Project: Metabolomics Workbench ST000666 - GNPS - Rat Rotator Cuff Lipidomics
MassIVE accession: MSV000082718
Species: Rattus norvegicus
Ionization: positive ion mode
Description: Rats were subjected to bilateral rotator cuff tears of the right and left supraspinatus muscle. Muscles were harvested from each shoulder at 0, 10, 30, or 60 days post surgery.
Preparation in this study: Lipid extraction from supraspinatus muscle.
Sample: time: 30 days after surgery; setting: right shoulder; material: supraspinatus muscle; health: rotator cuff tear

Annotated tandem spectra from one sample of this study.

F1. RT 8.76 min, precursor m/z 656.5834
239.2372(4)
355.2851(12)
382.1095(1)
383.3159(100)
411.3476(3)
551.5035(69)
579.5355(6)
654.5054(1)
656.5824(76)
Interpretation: Ion formula C39H78NO6+; adduct and structure open.
Fragment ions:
  355.2851 = C21H39O4+
  383.3159 = C23H43O4+
  551.5035 = C35H67O4+
  579.5355 = C37H71O4+ loss of C2H7NO2
  656.5824 = C39H78NO6+ precursor

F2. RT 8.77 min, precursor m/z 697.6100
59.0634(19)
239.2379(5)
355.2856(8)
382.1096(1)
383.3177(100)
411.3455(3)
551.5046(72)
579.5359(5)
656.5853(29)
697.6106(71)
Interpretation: Ion formula C41H81N2O6+; adduct and structure open. This ion alone may not settle the call.
Fragment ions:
  239.2379 = C16H31O+
  355.2856 = C21H39O4+
  383.3177 = C23H43O4+
  551.5046 = C35H67O4+
  579.5359 = C37H71O4+
  656.5853 = C39H78NO6+ loss of C2H3N
  697.6106 = C41H81N2O6+ precursor

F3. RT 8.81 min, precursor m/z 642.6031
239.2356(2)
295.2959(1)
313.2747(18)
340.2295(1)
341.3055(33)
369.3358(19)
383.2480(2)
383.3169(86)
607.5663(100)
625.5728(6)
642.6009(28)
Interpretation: [M+NH4]+ of DG 36:0, C39H76O5 (rule-based lipid annotation). Only the total of carbons and double bonds is known.
Fragment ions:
  313.2747 = C19H37O3+
  341.3055 = C21H41O3+
  369.3358 = C23H45O3+
  607.5663 = C39H75O4+ loss of H2O + NH3
  642.6009 = C39H80NO5+ precursor

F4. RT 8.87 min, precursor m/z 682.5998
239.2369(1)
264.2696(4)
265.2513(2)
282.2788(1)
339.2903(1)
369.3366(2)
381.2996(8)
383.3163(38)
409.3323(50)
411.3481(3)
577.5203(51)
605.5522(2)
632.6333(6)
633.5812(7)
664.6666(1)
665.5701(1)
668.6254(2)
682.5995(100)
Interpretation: C41H80NO6+; most likely C41H76O6 as [M+NH4]+. No structure assigned. Class: Glycerolipids.
Fragment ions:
  264.2696 = C18H34N+
  381.2996 = C23H41O4+
  383.3163 = C23H43O4+
  409.3323 = C25H45O4+
  411.3481 = C25H47O4+
  577.5203 = C37H69O4+
  605.5522 = C39H73O4+ loss of C2H7NO2
  682.5995 = C41H80NO6+ precursor

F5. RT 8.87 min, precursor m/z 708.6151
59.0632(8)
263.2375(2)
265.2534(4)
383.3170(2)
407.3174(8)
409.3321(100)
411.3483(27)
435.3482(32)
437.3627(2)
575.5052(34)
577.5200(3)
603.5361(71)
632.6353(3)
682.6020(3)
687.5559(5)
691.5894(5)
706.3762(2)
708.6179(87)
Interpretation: triacylglycerol; TG 40:2; C43H78O6; [M+NH4]+.
Fragment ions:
  265.2534 = C18H33O+
  407.3174 = C25H43O4+
  409.3321 = C25H45O4+
  411.3483 = C25H47O4+
  435.3482 = C27H47O4+
  575.5052 = C37H67O4+
  603.5361 = C39H71O4+
  691.5894 = C43H79O6+ loss of NH3
  708.6179 = C43H82NO6+ precursor

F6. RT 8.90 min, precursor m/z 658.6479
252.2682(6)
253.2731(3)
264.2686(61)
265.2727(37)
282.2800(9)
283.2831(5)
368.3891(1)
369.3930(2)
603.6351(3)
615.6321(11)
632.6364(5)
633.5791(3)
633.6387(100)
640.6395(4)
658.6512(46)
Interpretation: ceramide; Cer 18:1;O2/26:1; C44H85NO3; [M+H-H2O]+.
Fragment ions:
  252.2682 = C17H34N+
  264.2686 = C18H34N+
  282.2800 = C18H36NO+
  632.6364 = C42H82NO2+ loss of C2H2
  658.6512 = C44H84NO2+ precursor

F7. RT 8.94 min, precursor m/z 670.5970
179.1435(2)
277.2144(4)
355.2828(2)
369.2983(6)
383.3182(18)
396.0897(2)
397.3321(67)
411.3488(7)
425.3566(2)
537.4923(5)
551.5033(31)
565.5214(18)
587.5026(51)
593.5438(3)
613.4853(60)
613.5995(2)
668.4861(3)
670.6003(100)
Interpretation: Level 3: TG 37:0 | C40H76O6 | [M+NH4]+.
Fragment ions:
  369.2983 = C22H41O4+
  383.3182 = C23H43O4+
  397.3321 = C24H45O4+
  411.3488 = C25H47O4+
  551.5033 = C35H67O4+
  565.5214 = C36H69O4+
  670.6003 = C40H80NO6+ precursor

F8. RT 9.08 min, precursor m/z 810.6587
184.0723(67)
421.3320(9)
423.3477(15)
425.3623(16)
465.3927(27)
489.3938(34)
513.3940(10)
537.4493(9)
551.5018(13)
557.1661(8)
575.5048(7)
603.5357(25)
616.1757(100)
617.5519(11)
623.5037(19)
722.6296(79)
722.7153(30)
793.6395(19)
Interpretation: The ion is best explained as C51H88NO6+.
Fragment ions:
  184.0723 = C9H12O4+•
  421.3320 = C26H45O4+
  423.3477 = C26H47O4+
  425.3623 = C26H49O4+
  465.3927 = C29H53O4+
  489.3938 = C31H53O4+
  513.3940 = C33H53O4+
  537.4493 = C33H61O5+
  551.5018 = C35H67O4+
  575.5048 = C37H67O4+
  603.5357 = C39H71O4+
  617.5519 = C40H73O4+
  623.5037 = C41H67O4+
  722.6296 = C44H84NO6+ loss of C7H4
  793.6395 = C51H85O6+ loss of NH3

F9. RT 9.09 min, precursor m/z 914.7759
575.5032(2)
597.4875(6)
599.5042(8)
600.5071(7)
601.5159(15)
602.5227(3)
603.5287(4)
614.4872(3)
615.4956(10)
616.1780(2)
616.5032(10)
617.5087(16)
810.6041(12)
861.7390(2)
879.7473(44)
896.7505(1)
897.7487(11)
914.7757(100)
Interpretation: C57H104NO7+; most likely C57H100O7 as [M+NH4]+. No structure assigned. Class: Glycerolipids.
Fragment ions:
  575.5032 = C37H67O4+
  597.4875 = C39H65O4+
  599.5042 = C39H67O4+
  601.5159 = C39H69O4+
  615.4956 = C39H67O5+
  616.5032 = C39H68O5+•
  879.7473 = C57H99O6+ loss of H2O + NH3
  914.7757 = C57H104NO7+ precursor

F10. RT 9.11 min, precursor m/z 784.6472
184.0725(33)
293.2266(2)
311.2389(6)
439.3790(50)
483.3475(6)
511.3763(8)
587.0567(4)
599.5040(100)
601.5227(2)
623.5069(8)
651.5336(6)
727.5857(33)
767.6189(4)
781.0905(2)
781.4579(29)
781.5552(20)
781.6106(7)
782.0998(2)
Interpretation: Lipid: TG 46:6 (C49H82O6, [M+NH4]+). Only the total of carbons and double bonds is known.
Fragment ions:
  311.2389 = C22H31O+
  439.3790 = C27H51O4+
  483.3475 = C31H47O4+
  511.3763 = C33H51O4+
  599.5040 = C39H67O4+
  623.5069 = C41H67O4+
  651.5336 = C43H71O4+
  727.5857 = C46H79O6+ loss of C3H7N
  767.6189 = C49H83O6+ loss of NH3

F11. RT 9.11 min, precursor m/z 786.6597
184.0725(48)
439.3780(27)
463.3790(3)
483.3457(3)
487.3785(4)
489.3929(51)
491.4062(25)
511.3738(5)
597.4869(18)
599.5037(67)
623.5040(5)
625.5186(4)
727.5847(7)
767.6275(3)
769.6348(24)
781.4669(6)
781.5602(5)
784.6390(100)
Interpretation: Lipid: TG 46:5 (C49H84O6, [M+NH4]+). Only the total of carbons and double bonds is known.
Fragment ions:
  439.3780 = C27H51O4+
  489.3929 = C31H53O4+
  597.4869 = C39H65O4+
  599.5037 = C39H67O4+
  625.5186 = C41H69O4+
  727.5847 = C46H79O6+ loss of C3H9N
  769.6348 = C49H85O6+ loss of NH3

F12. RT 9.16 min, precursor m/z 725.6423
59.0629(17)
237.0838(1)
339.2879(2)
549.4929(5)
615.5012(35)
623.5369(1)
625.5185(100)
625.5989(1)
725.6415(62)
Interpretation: Ion formula C43H85N2O6+; adduct and structure open. This ion alone may not settle the call.
Fragment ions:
  625.5185 = C36H69N2O6+
  725.6415 = C43H85N2O6+ precursor
